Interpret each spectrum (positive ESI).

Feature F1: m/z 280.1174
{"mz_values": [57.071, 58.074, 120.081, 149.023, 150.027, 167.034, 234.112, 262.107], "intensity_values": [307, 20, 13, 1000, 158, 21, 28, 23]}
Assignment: Composition C14H18NO5+; not identified further. Elutes at 6.0 min. CE 30.
Assigned peaks: 149.023 C8H5O3+; 57.071 C4H9+

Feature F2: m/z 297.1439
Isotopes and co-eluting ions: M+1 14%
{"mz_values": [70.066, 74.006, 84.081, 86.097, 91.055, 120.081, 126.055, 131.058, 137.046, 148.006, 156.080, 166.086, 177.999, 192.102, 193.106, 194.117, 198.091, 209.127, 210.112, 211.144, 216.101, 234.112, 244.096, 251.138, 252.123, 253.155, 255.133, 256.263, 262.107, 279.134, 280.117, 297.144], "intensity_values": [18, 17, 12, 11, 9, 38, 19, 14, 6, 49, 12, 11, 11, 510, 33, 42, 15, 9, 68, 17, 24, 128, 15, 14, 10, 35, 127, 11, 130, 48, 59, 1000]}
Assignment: Composition C14H21N2O5+; not identified further. This ion alone may not settle the call. Elutes at 5.9 min. CE 30.
Assigned peaks: 297.144 C14H21N2O5+ precursor; 279.134 C14H19N2O4+; 262.107 C14H16NO4+; 255.133 C12H19N2O4+; 253.155 C13H21N2O3+; 234.112 C13H16NO3+; 210.112 C11H16NO3+; 194.117 C11H16NO2+; 192.102 C11H14NO2+; 120.081 C8H10N+

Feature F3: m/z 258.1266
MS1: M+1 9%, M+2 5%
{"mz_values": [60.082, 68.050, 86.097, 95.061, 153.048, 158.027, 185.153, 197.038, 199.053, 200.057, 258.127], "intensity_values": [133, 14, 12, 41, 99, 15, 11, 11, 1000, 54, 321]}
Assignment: Formula only (level 4): C11H19N3O2S, [M+H]+. Elutes at 6.0 min. CE 30.
Assigned peaks: 258.127 C11H20N3O2S+ precursor; 199.053 C8H11N2O2S+; 153.048 C7H9N2S+; 95.061 C5H7N2+; 60.082 C3H10N+

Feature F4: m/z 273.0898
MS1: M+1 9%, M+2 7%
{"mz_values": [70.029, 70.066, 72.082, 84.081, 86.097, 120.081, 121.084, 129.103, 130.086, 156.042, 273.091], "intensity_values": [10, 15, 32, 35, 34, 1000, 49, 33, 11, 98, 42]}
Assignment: Formula only (level 4): C11H16N2O4S, [M+H]+. Elutes at 5.9 min. CE 30.
Assigned peaks: 273.091 C11H17N2O4S+ precursor; 120.081 C8H10N+

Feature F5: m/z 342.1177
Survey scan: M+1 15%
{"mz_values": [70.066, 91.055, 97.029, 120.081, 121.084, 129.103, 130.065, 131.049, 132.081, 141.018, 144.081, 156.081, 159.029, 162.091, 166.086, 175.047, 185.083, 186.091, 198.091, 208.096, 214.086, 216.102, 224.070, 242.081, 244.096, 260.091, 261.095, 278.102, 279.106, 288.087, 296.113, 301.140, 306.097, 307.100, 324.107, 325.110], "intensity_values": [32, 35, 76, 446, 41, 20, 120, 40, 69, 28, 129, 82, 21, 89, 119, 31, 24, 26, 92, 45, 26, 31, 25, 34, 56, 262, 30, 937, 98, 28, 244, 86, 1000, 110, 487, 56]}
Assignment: C15H20NO8+; most likely C15H19NO8 as [M+H]+. No structure assigned. Class: Carboxylic acids and derivatives. Elutes at 6.0 min. CE 30.
Assigned peaks: 306.097 C15H16NO6+; 296.113 C14H18NO6+; 278.102 C14H16NO5+; 260.091 C14H14NO4+; 208.096 C11H14NO3+; 198.091 C13H12NO+; 166.086 C9H12NO2+; 162.091 C10H12NO+; 156.081 C11H10N+; 144.081 C10H10N+; 132.081 C9H10N+; 131.049 C9H7O+; 130.065 C9H8N+; 120.081 C8H10N+; 97.029 C5H5O2+
Ranked candidates for C15H19NO8 [M+H]+: 0.15 O=C(O)C(Cc1ccccc1)NC(=O)C1OC(O)C(O)C(O)C1O (in silico); 0.05 O=C(O)C(Cc1ccccc1)NCC(=O)C(O)C(O)C(O)C(=O)O; 0.80 not listed

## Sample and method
Organism: Mus musculus
Acquired on: Thermo Q Exactive Orbitrap
Material: kidney
Strain: C57BL/6
Time: day 21 after surgery
Method: positive mode
Treatment: unilateral ischemia-reperfusion (UIR)
Dataset: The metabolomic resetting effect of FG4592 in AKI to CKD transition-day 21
